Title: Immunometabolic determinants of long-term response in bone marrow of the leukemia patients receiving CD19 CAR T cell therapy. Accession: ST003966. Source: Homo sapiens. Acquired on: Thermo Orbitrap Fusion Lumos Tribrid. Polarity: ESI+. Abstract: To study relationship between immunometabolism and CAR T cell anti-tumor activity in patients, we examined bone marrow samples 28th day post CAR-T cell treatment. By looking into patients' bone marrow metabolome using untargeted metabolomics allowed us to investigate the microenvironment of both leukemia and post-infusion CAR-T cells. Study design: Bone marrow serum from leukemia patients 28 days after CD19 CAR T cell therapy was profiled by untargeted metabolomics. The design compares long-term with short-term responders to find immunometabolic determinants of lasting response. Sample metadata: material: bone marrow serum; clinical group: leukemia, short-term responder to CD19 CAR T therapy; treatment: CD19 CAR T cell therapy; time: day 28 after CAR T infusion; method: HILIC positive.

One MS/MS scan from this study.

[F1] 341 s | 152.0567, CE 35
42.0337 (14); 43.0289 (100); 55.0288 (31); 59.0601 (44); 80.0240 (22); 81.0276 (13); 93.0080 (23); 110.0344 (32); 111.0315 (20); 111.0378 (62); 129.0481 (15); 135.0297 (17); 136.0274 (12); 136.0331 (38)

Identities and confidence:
F1 (152.0567): Ion formula C5H6N5O+; adduct and structure open. May be an in-source fragment.
Assigned peaks: 42.0337: C2H4N+ (loss of C3H2N4O); 55.0288: C2H3N2+ (loss of C3H3N3O); 80.0240: C3H2N3+ (loss of C2H4N2O); 93.0080: C4HN2O+ (loss of CH5N3); 110.0344: C4H4N3O+ (loss of CH2N2); 135.0297: C5H3N4O+ (loss of NH3)
